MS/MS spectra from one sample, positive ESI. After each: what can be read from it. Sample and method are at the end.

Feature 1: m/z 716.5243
575.5035 999 C37H67O4+
576.5073 536
95.0856 321 C7H11+
81.0701 319 C6H9+
109.1013 157 C8H13+
83.0856 119 C6H11+
577.5090 101
123.1168 100 C9H15+
85.1013 88 C6H13+
93.0708 79 C7H9+
97.1022 73 C7H13+
147.0458 68
79.0551 62 C6H7+
107.0869 60
121.1026 57
306.2832 56
239.2400 55
263.2403 27
313.2775 26
161.1338 24
600.5171 24
447.3556 24
Annotation: Level 3: PE 34:2 | C39H74NO8P | [M+H]+. Eluted at 236 s.

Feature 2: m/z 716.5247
575.5036 999 C37H67O4+
576.5068 508
95.0856 343 C7H11+
81.0700 329 C6H9+
109.1013 147 C8H13+
83.0857 112 C6H11+
577.5128 96
123.1169 89 C9H15+
93.0709 82 C7H9+
85.1023 82
107.0869 59
97.1022 56
91.0547 44 C7H7+
239.2388 30
133.1024 28
79.0550 28
306.2822 27
149.1342 27
135.1183 27
121.1025 26
263.2402 23
137.1334 22
Annotation: Level 3: PE 34:2 | C39H74NO8P | [M+H]+. Eluted at 219 s.

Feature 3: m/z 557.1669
177.0547 999 C10H9O3+
145.0285 259 C9H5O2+
169.0496 149 C8H9O4+
178.0581 128
117.0911 36
109.0285 35
117.0335 31
146.0318 28
285.0752 25
303.0856 24
127.0390 19
170.0531 15
99.0441 15
81.0337 14
175.1329 13
447.3464 12
149.0597 10
Annotation: Composition C28H29O12+; not identified further. Likely class: Cinnamic acids and derivatives. Estimated probability 0.91. Eluted at 247 s.

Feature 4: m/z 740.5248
599.5034 999 C39H67O4+
600.5071 555
81.0701 449 C6H9+
95.0856 392 C7H11+
109.1014 172 C8H13+
601.5144 152
306.2785 139 C20H36NO+
121.1013 110 C9H13+
205.0472 106 C4H14O7P+
93.0699 96 C7H9+
123.1172 95 C9H15+
79.0552 77 C6H7+
135.1186 73
107.0867 64
83.0865 63 C6H11+
133.1028 62
161.1346 61
263.2410 56
97.1019 49 C7H13+
149.1342 48
184.0749 42
96.0893 34
Annotation: phosphatidylethanolamine; PE 36:4; C41H74NO8P; [M+H]+. Sum composition; the individual chains are not resolved. Eluted at 224 s.

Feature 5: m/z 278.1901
278.1898 999 C20H24N+ (precursor)
233.1324 424 C18H17+ loss of C2H7N
91.0542 367 C7H7+ benzyl/tropylium
105.0699 297 C8H9+
117.0698 270 C9H9+
191.0854 156 C15H11+ loss of C5H13N
234.1357 99
155.0855 90 C12H11+
218.1091 87 C17H14+•
84.0809 83 C5H10N+
205.1011 77 C16H13+ (piece *C=C1c2ccccc2CCc2ccccc21)
129.0698 34 C10H9+
179.0854 34 C14H11+ loss of C6H13N
92.0576 33
192.0891 33
178.0777 33
118.0731 31
106.0732 28
204.0932 24
219.1125 19
193.1012 16 C15H13+ loss of C5H11N
206.1043 15
Annotation: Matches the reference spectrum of Amitriptyline. Formula C20H23N, ion [M+H]+, structure CN(C)CCC=C1c2ccccc2CCc2ccccc21. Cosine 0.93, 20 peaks. Eluted at 227 s.

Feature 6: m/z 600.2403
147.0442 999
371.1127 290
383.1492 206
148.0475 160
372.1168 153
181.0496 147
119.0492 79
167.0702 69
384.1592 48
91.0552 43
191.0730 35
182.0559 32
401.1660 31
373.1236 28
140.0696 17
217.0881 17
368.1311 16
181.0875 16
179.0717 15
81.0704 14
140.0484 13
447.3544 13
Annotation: Not annotated. Eluted at 214 s.

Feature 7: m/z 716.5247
575.5036 999 C37H67O4+
576.5118 426 C33H71NO4P+
81.0701 336 C6H9+
95.0866 303 C7H11+
109.1019 158 C8H13+
123.1176 86 C9H15+
83.0864 57 C6H11+
93.0710 53
565.1315 52
85.1022 50 C6H13+
147.0457 47
684.1488 44
135.1179 44
147.1185 42
79.0549 41 C6H7+
Annotation: phosphatidylethanolamine; PE 34:2; C39H74NO8P; [M+H]+. Sum composition; the individual chains are not resolved. Eluted at 200 s.

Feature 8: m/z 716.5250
575.5040 999 C37H67O4+
576.5068 538
81.0700 274 C6H9+
95.0856 261 C7H11+
109.1026 154
123.1181 124
83.0863 99 C6H11+
93.0704 56 C7H9+
577.5182 48 C37H69O4+
97.1022 46
85.1018 40
306.2838 37
107.0858 30
453.5137 29
163.0772 28
168.8419 28
239.2404 27
79.0551 27
196.0827 26
96.0900 24
97.0654 23
Annotation: PE 34:2, C39H74NO8P, [M+H]+; phosphatidylethanolamine by its class-specific fragments. Only the total of carbons and double bonds is known. Eluted at 208 s.

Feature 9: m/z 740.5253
599.5036 999 C39H67O4+
600.5063 520
81.0701 451 C6H9+
95.0856 434 C7H11+
109.1013 179 C8H13+
601.5128 176
93.0700 167 C7H9+
123.1180 105
133.1026 101
79.0552 91 C6H7+
306.2832 90
121.1028 89
107.0867 82
263.2408 77
83.0864 75 C6H11+
147.1187 69
91.0552 66 C7H7+
135.1181 65
105.0709 63
137.1337 57
337.2759 49
147.0456 35
Annotation: PE 36:4, C41H74NO8P, [M+H]+; phosphatidylethanolamine by its class-specific fragments. Only the total of carbons and double bonds is known. Eluted at 236 s.

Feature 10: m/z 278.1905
278.1900 999 C20H24N+ (precursor)
233.1329 403 C18H17+ loss of C2H7N
91.0543 336 C7H7+
105.0700 281 C8H9+
117.0701 255 C9H9+
191.0860 161 C15H11+ loss of C5H13N
257.1099 146
149.0235 115
80.9481 115
234.1358 97
155.0877 80
238.1474 71
84.0818 60
275.1212 59
205.1045 56
95.0863 45 C7H11+
218.1120 38
81.0707 27 C6H9+
179.0876 24
213.9250 23
178.1244 23
178.0793 22
Annotation: Composition C20H24N+; not identified further. Estimated probability 1.00. Eluted at 238 s.

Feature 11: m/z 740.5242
599.5038 999 C39H67O4+
600.5073 542
81.0701 477 C6H9+
95.0857 380 C7H11+
109.1012 230 C8H13+
601.5147 167
93.0700 119 C7H9+
306.2778 109 C20H36NO+
83.0857 107 C6H11+
123.1185 92
263.2411 91
79.0551 91 C6H7+
107.0867 90
135.1186 88
121.1027 86
133.1030 76
91.0552 75 C7H7+
147.0458 71
337.2790 68
161.1352 66
119.0862 43 C9H11+
149.1334 43 C11H17+
Annotation: [M+H]+ of PE 36:4, C41H74NO8P (rule-based lipid annotation). Eluted at 242 s.

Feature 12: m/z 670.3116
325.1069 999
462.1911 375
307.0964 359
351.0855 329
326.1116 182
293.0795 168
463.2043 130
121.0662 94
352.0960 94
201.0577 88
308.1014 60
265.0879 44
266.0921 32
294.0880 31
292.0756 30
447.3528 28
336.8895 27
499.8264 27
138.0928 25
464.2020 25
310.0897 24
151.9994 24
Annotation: No confident match or formula. Eluted at 228 s.

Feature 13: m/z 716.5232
575.5035 999 C37H67O4+
576.5074 491
95.0856 306 C7H11+
81.0701 279 C6H9+
109.1014 144 C8H13+
83.0857 109 C6H11+
577.5112 97
123.1185 97
85.1012 92 C6H13+
93.0709 74 C7H9+
97.1022 64 C7H13+
263.2410 49
137.1338 47
121.1020 35
447.3521 25
147.0455 24
239.2400 22
82.0741 21
107.0862 20
79.0549 19
282.2819 17
96.0898 17
Annotation: PE 34:2, C39H74NO8P, [M+H]+; phosphatidylethanolamine by its class-specific fragments. Eluted at 230 s.

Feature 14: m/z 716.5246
575.5034 999 C37H67O4+
576.5080 518
95.0857 328 C7H11+
81.0701 309 C6H9+
109.1013 189 C8H13+
83.0857 111 C6H11+
577.5158 106
97.1014 91 C7H13+
85.1014 91 C6H13+
123.1172 85 C9H15+
147.0461 72
93.0709 63 C7H9+
137.1341 59
447.3546 58
306.2838 55
133.1029 52
121.1027 51
263.2392 48
575.4192 39
239.2407 28
79.0549 28
91.0547 27
Annotation: Lipid: PE 34:2 (C39H74NO8P, [M+H]+). Sum composition; the individual chains are not resolved. Eluted at 242 s.

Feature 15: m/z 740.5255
599.5040 999 C39H67O4+
600.5064 541
81.0701 539 C6H9+
95.0856 438 C7H11+
109.1024 163
306.2837 136
123.1183 129
107.0862 128 C8H11+
601.5172 104 C39H69O4+
79.0549 77 C6H7+
140.0697 77
93.0708 70 C7H9+
83.0863 63 C6H11+
121.1027 60
133.1022 51 C10H13+
163.1491 50 C12H19+
97.1020 49 C7H13+
105.0705 47 C8H9+
135.1177 44 C10H15+
272.0693 42 C11H15NO5P+
447.3444 42
119.0865 41 C9H11+
Annotation: PE 36:4, C41H74NO8P, [M+H]+; phosphatidylethanolamine by its class-specific fragments. Sum composition; the individual chains are not resolved. Eluted at 202 s.

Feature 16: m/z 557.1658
177.0547 999 C10H9O3+
145.0283 240 C9H5O2+
169.0495 153 C8H9O4+
178.0582 111
146.0332 35
109.0297 33
117.0346 31
303.0910 28
285.0796 17
127.0399 14
86.0971 12
345.1040 11
99.0450 11
447.3519 10
Annotation: Composition C28H29O12+; not identified further. Estimated probability 0.91. Eluted at 232 s.

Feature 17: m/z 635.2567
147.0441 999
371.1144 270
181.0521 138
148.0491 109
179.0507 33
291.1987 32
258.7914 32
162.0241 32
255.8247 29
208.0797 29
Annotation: Unassigned. Eluted at 210 s.

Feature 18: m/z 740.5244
599.5035 999 C39H67O4+
600.5079 575
81.0700 575 C6H9+
95.0855 476 C7H11+
109.1014 213 C8H13+
306.2832 163
601.5248 161
123.1183 141
83.0864 131 C6H11+
79.0551 126 C6H7+
107.0867 121
93.0708 119 C7H9+
133.1017 98 C10H13+
121.1019 92 C9H13+
97.1019 45 C7H13+
307.2863 45
263.2408 44
91.0546 44 C7H7+
337.2777 43
245.2283 35
140.0693 35
111.0820 32
Annotation: phosphatidylethanolamine; PE 36:4; C41H74NO8P; [M+H]+. Sum composition; the individual chains are not resolved. Eluted at 207 s.

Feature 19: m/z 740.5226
599.5035 999 C39H67O4+
600.5070 535
81.0700 463 C6H9+
95.0856 350 C7H11+
109.1013 215 C8H13+
601.5117 157
306.2793 134 C20H36NO+
93.0699 128 C7H9+
79.0546 127 C6H7+
107.0854 126 C8H11+
123.1167 98 C9H15+
121.1027 90
83.0864 86 C6H11+
133.1030 85
105.0710 83
263.2409 74
135.1183 65
161.1346 63
205.0503 55 C11H9O4+
97.1020 48 C7H13+
175.1493 36
337.2773 32
Annotation: [M+H]+ of PE 36:4, C41H74NO8P (rule-based lipid annotation). Eluted at 230 s.

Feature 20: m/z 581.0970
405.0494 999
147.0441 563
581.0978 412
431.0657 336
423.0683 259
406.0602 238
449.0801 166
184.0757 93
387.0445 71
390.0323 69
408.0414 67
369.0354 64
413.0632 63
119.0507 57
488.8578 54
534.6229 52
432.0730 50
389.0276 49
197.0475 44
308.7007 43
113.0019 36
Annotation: Unassigned. Eluted at 221 s.

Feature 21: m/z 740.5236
599.5034 999 C39H67O4+
600.5068 448
81.0701 410 C6H9+
95.0856 381 C7H11+
109.1012 150 C8H13+
306.2843 114
93.0698 109 C7H9+
601.5128 105
123.1183 104
79.0549 83 C6H7+
121.1025 73
337.2787 66
107.0865 64 C8H11+
119.0867 62
83.0864 60 C6H11+
263.2397 55
91.0548 54 C7H7+
135.1181 36
133.1023 31
175.1505 30
447.3514 30
105.0707 28
Annotation: Level 3: PE 36:4 | C41H74NO8P | [M+H]+. Eluted at 213 s.

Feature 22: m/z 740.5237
599.5031 999 C39H67O4+
81.0700 548 C6H9+
600.5067 514
95.0866 398 C7H11+
140.0698 235 C7H10NO2+
93.0709 195 C7H9+
601.5220 181 C39H69O4+
109.1021 100 C8H13+
306.2829 96
79.0548 84 C6H7+
123.1179 78 C9H15+
121.1020 75 C9H13+
107.0863 67 C8H11+
83.0865 63 C6H11+
161.1338 54
159.1059 52
105.0711 51
567.7159 49
674.1141 49
284.9744 47
198.1748 46
207.0667 45
Annotation: Level 3: PE 36:4 | C41H74NO8P | [M+H]+. Sum composition; the individual chains are not resolved. Eluted at 197 s.

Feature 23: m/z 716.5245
575.5035 999 C37H67O4+
576.5062 467
81.0701 295 C6H9+
95.0856 295 C7H11+
109.1013 125 C8H13+
83.0865 107 C6H11+
123.1182 92
85.1020 87 C6H13+
93.0709 82 C7H9+
577.5246 76
97.1022 75 C7H13+
107.0867 62
575.4199 47
306.2822 37
133.1023 34
135.1176 30
119.0870 29
447.3532 25
239.2399 25
91.0550 25
121.1017 23
147.1190 21
Annotation: phosphatidylethanolamine; PE 34:2; C39H74NO8P; [M+H]+. Only the total of carbons and double bonds is known. Eluted at 213 s.

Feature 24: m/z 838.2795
177.0548 999 C10H9O3+
169.0520 137 C11H7NO+•
145.0284 134 C9H5O2+
127.0390 134 C6H7O3+
178.0580 110
345.1041 67 C11H21O12+
229.0741 62
303.0901 59
109.0295 41
577.5262 21
187.0631 16
578.5314 14
81.0341 14
147.0455 13
170.0542 13
285.0801 12
776.2704 11
244.8222 11
557.1761 11
447.3506 11
111.8892 10
Annotation: Smiglaside C (Not validated), COc1cc(C=CC(=O)OCC2OC(CO)(OC3OC(COC(C)=O)C(OC(C)=O)C(O)C3OC(C)=O)C(OC(=O)C=Cc3ccc(O)c(OC)c3)C2O)ccc1O or a close isomer (C38H44O20, [M+NH4]+). Estimated probability 0.95. Eluted at 234 s.
Ranked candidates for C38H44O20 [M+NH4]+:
  Smiglaside C (Not validated), COc1cc(C=CC(=O)OCC2OC(CO)(OC3OC(COC(C)=O)C(OC(C)=O)C(O)C3OC(C)=O)C(OC(=O)C=Cc3ccc(O)c(OC)c3)C2O)ccc1O, p=34%
  COc1cc(C=CC(=O)OCC2OC(COC(C)=O)(OC3OC(COC(C)=O)C(O)C(O)C3O)C(OC(=O)C=Cc3ccc(O)c(OC)c3)C2OC(C)=O)ccc1O, p=3%
  not listed, p=63%

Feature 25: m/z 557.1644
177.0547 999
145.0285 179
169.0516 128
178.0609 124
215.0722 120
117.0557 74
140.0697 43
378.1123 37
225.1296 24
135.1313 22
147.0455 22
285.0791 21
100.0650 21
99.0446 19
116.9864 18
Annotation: Unknown. Eluted at 238 s.

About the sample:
Sample origin: Zea mays with Bacillus subtilis
Acquired on: Q-Exactive
Preparation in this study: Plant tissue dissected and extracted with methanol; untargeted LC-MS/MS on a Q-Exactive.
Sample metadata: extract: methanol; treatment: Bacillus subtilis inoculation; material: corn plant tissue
Title: Corn-Bacillus Interaction V
Repository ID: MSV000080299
